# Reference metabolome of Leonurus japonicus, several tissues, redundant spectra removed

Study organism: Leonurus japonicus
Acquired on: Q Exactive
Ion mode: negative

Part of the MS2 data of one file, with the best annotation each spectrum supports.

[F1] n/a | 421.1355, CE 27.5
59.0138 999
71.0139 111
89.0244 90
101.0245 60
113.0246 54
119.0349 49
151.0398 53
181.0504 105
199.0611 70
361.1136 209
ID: Fragment formulas: 361.1136 C15H21O10-, 181.0504 C9H9O4-, 71.0139 C3H3O2-, 59.0138 C2H3O2-. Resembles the [M-H]- spectrum of 8-O-acetylharpagide (CC(=O)OC1(C)CC(O)C2(O)C=COC(OC3OC(CO)C(O)C(O)C3O)C12, m/z 405.1402); the precursor differs by +O. Likely C17H26O12, observed as [M-H]-. The formula is firmer than the structure.

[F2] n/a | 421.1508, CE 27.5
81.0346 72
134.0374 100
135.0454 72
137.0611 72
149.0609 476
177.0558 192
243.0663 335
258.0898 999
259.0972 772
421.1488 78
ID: C21H25O9-; most likely C21H26O9 as [M-H]-. No structure assigned.

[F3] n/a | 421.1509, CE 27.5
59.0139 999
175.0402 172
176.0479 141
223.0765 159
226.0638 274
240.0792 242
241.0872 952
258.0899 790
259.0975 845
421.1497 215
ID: Peaks explained: 259.0975 C15H15O4-, 241.0872 C15H13O3-, 175.0402 C10H7O3-, 59.0139 C2H3O2-. C21H25O9-; most likely C21H26O9 as [M-H]-. No structure assigned.

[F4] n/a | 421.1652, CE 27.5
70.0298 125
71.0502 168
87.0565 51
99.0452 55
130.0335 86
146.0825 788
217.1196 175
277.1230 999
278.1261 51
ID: Assigned ions: 277.1230 C11H21N2O4S-, 146.0825 C6H12NO3-. C17H29N2O8S-; most likely C17H30N2O8S as [M-H]-. No structure assigned.
Ranked candidates for C17H30N2O8S [M-H]-: COC(=O)CC(SCCNC(=O)CCNC(=O)C(O)C(C)(C)CO)C(=O)OC, p=8%; CC(C)(CO)C(O)C(=O)NCCC(=O)NCCSC(=O)CC(O)CCC(=O)O, p=4%; other, p=88%

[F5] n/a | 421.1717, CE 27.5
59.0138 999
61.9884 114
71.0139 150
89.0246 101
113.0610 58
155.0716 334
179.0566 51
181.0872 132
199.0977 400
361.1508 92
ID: Assigned ions: 199.0977 C10H15O4-, 181.0872 C10H13O3-, 155.0716 C8H11O3-, 89.0246 C3H5O3-, 71.0139 C3H3O2-, 59.0138 C2H3O2-. Level 3: related to the [M+CH3COO]- ion of aucubin, OCC1=CC(O)C2C=COC(OC3OC(CO)C(O)C(O)C3O)C12, with +CH4 (+16.0313 Da). So [M+CH3COO]- of C16H26O9. The formula is firmer than the structure.

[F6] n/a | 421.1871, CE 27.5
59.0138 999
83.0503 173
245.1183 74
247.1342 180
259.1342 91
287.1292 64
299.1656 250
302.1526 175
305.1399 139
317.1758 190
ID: Fragments: 317.1758 C19H25O4-, 299.1656 C19H23O3-, 59.0138 C2H3O2-. C22H29O8-; most likely C22H30O8 as [M-H]-. No structure assigned.

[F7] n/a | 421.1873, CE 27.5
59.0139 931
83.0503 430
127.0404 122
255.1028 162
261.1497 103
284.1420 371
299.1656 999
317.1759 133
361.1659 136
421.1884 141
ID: Fragment formulas: 299.1656 C19H23O3-, 83.0503 C5H7O-, 59.0139 C2H3O2-. Composition C22H29O8-; not identified further.

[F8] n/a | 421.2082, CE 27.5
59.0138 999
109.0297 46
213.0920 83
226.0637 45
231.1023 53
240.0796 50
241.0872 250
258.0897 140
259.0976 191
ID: Unassigned.

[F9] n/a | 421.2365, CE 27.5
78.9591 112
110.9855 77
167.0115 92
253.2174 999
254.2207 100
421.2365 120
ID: Assigned ions: 253.2174 C16H29O2-, 167.0115 C4H8O5P-, 78.9591 O3P-. C20H38O7P-; most likely C20H39O7P as [M-H]-. No structure assigned. Class: Glycerophospholipids.
Ranked candidates for C20H39O7P [M-H]-: CCCCCCC=CCCCCCCCC(=O)OCC(O)COP(=O)(O)OC (in silico), p=17%; CCCCCCC=CCCCCCCCC(=O)OC(CO)COP(=O)(O)OC (in silico), p=4%; other, p=79%

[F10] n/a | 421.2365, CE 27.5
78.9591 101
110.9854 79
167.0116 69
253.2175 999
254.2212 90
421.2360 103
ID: Assigned ions: 253.2175 C16H29O2-, 167.0116 C4H8O5P-, 110.9854 CH4O4P-, 78.9591 O3P-. C20H38O7P-; most likely C20H39O7P as [M-H]-. No structure assigned. Class: Glycerophospholipids.
Ranked candidates for C20H39O7P [M-H]-: CCCCCCC=CCCCCCCCC(=O)OCC(O)COP(=O)(O)OC (in silico), p=17%; CCCCCCC=CCCCCCCCC(=O)OC(CO)COP(=O)(O)OC (in silico), p=4%; other, p=79%

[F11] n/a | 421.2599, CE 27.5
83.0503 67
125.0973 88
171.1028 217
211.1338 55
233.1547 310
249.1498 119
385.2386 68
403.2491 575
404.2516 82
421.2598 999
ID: Composition C24H37O6-; not identified further.

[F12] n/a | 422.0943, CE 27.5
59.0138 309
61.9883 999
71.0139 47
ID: Unknown.

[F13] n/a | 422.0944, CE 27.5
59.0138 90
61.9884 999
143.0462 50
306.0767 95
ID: Not annotated.

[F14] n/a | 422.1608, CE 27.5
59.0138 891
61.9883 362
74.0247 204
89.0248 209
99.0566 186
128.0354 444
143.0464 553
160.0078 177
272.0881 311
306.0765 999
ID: Fragment formulas: 306.0765 C10H16N3O6S-, 143.0464 C5H7N2O3-, 59.0138 C2H3O2-. Composition C16H28N3O8S-; not identified further. Class: Carboxylic acids and derivatives.

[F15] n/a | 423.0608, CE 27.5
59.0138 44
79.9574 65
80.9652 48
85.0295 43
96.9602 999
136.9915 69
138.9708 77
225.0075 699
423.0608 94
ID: Peaks explained: 225.0075 C6H9O7S-, 96.9602 HO4S-. C15H19O12S-; most likely C15H20O12S as [M-H]-. No structure assigned. Class: Benzene and substituted derivatives.
Ranked candidates for C15H20O12S [M-H]-: COc1cc(C(=O)O)cc(OC)c1OC1OC(C)C(OS(=O)(=O)O)C(O)C1O (in silico), p=9%; COc1cc(C(=O)O)cc(OC)c1OC1OC(COS(=O)(=O)O)CC(O)C1O (in silico), p=3%; other, p=88%

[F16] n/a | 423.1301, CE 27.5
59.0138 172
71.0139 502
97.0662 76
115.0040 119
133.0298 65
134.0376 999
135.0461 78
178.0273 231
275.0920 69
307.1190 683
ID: Fragment formulas: 307.1190 C16H19O6-, 115.0040 C4H3O4-, 71.0139 C3H3O2-, 59.0138 C2H3O2-. C20H23O10-; most likely C20H24O10 as [M-H]-. No structure assigned.

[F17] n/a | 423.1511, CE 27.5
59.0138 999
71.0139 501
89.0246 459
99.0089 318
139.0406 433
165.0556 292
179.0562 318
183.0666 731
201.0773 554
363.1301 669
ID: Fragments: 363.1301 C15H23O10-, 201.0773 C9H13O5-, 183.0666 C9H11O4-, 89.0246 C3H5O3-, 71.0139 C3H3O2-, 59.0138 C2H3O2-. Tentative composition C17H27O12-. Class: Prenol lipids.

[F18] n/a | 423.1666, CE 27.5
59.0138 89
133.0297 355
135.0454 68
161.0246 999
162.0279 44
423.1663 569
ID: Fragment formulas: 161.0246 C9H5O3-, 135.0454 C8H7O2-, 133.0297 C8H5O2-, 59.0138 C2H3O2-. C21H27O9-; most likely C21H28O9 as [M-H]-. No structure assigned.

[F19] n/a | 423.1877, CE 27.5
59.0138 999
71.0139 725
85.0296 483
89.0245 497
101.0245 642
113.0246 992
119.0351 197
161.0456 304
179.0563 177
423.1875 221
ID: Fragment formulas: 113.0246 C5H5O3-, 71.0139 C3H3O2-, 59.0138 C2H3O2-. Composition C18H31O11-; not identified further.

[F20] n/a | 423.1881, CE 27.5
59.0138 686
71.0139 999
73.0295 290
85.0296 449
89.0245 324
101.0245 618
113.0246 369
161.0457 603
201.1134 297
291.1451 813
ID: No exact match. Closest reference: 1-Octen-3-yl primeveroside, C=CC(CCCCC)OC1OC(COC2OCC(O)C(O)C2O)C(O)C(O)C1O ([M-H]- 421.2079), shifted by +1.9793 (+O -CH2). That gives C18H32O11 ([M-H]-).

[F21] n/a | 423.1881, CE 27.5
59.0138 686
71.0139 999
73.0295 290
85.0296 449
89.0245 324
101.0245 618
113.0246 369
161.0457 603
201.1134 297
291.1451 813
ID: Fragments: 291.1451 C13H23O7-, 71.0139 C3H3O2-. Level 3: related to the [M-H]- ion of 1-Octen-3-yl primeveroside, C=CC(CCCCC)OC1OC(COC2OCC(O)C(O)C2O)C(O)C(O)C1O, with +O -CH2 (+1.9793 Da). That gives C18H32O11 ([M-H]-).

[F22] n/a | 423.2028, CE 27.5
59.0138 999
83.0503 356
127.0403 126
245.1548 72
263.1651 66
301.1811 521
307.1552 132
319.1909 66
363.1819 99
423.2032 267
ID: Peaks explained: 363.1819 C20H27O6-, 307.1552 C17H23O5-, 301.1811 C19H25O3-, 127.0403 C6H7O3-, 83.0503 C5H7O-, 59.0138 C2H3O2-. C22H31O8-; most likely C22H32O8 as [M-H]-. No structure assigned. Class: Prenol lipids.

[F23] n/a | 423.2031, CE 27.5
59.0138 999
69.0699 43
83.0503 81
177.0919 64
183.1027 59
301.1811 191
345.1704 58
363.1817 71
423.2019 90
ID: Assigned ions: 301.1811 C19H25O3-, 83.0503 C5H7O-, 59.0138 C2H3O2-. C22H31O8-; most likely C22H32O8 as [M-H]-. No structure assigned. Class: Prenol lipids.

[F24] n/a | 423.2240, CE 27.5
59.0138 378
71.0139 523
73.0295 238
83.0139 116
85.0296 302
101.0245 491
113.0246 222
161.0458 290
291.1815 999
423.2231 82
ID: Main product ions: 291.1815 C14H27O6-, 71.0139 C3H3O2-. Composition C19H35O10-; not identified further. Class: Fatty Acyls.

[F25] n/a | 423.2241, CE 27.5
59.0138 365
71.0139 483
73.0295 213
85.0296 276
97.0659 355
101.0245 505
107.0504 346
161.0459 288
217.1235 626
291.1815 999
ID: Assigned ions: 291.1815 C14H27O6-, 217.1235 C14H17O2-, 101.0245 C4H5O3-, 97.0659 C6H9O-, 71.0139 C3H3O2-, 59.0138 C2H3O2-. Composition C19H35O10-; not identified further. Class: Fatty Acyls.

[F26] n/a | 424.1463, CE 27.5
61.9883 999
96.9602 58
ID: Precursor ion composition C16H26NO12-; no structure assigned.

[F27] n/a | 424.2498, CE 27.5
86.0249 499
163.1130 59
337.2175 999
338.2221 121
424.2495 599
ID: Peaks explained: 337.2175 C23H29O2-, 163.1130 C11H15O-, 86.0249 C3H4NO2-. Tentative composition C26H34NO4-.

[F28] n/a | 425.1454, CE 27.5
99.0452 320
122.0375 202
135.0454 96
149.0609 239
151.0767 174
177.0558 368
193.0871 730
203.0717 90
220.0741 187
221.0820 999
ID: Assigned ions: 221.0820 C12H13O4-, 193.0871 C11H13O3-, 177.0558 C10H9O3-, 99.0452 C5H7O2-. C20H25O10-; most likely C20H26O10 as [M-H]-. No structure assigned.

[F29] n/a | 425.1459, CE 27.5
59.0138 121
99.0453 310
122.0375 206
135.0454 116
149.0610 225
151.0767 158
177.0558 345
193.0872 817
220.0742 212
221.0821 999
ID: Assigned ions: 221.0821 C12H13O4-, 193.0872 C11H13O3-, 177.0558 C10H9O3-, 151.0767 C9H11O2-, 149.0610 C9H9O2-, 99.0453 C5H7O2-. C20H25O10-; most likely C20H26O10 as [M-H]-. No structure assigned.

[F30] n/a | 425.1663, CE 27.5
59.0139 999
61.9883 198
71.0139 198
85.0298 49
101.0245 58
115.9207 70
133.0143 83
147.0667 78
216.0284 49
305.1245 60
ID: Peaks explained: 71.0139 C3H3O2-, 59.0139 C2H3O2-. Composition C17H29O12-; not identified further.

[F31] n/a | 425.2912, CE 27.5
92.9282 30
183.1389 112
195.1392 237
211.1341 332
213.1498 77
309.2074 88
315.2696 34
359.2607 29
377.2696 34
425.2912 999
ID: Peaks explained: 309.2074 C18H29O4-, 211.1341 C12H19O3-, 195.1392 C12H19O2-, 183.1389 C11H19O2-. Composition C24H41O6-; not identified further. Class: Fatty Acyls.

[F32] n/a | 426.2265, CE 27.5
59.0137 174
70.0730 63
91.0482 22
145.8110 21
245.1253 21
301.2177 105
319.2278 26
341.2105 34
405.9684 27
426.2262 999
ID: Unknown.

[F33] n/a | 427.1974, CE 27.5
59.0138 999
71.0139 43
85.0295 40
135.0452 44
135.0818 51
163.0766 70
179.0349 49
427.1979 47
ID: Fragment formulas: 179.0349 C9H7O4-, 163.0766 C10H11O2-, 135.0818 C9H11O-, 135.0452 C8H7O2-, 71.0139 C3H3O2-, 59.0138 C2H3O2-. Level 4: C21H32O9 | [M-H]-.

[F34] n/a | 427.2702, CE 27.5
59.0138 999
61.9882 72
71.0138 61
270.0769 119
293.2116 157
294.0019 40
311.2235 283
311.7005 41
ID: Assigned ions: 311.2235 C18H31O4-, 71.0138 C3H3O2-, 59.0138 C2H3O2-. Composition C23H39O7-; not identified further.

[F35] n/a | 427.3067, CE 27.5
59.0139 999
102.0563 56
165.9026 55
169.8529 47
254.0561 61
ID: Composition C24H43O6-; not identified further.

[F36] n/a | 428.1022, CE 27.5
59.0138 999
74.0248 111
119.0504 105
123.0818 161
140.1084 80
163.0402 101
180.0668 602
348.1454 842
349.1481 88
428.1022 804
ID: Fragment formulas: 348.1454 C18H22NO6-, 180.0668 C9H10NO3-, 59.0138 C2H3O2-. Best formula C18H23NO9S as [M-H]-; not identified further.

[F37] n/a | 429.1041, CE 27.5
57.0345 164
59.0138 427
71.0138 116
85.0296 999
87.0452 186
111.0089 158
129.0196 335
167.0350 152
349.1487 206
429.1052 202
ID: Main product ions: 129.0196 C5H5O4-, 111.0089 C5H3O3-, 87.0452 C4H7O2-, 85.0296 C4H5O2-, 59.0138 C2H3O2-, 57.0345 C3H5O-. C18H21O12-; most likely C18H22O12 as [M-H]-. No structure assigned.

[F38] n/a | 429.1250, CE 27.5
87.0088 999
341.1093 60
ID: Main product ions: 341.1093 C12H21O11-, 87.0088 C3H3O3-. Composition C15H25O14-; not identified further.
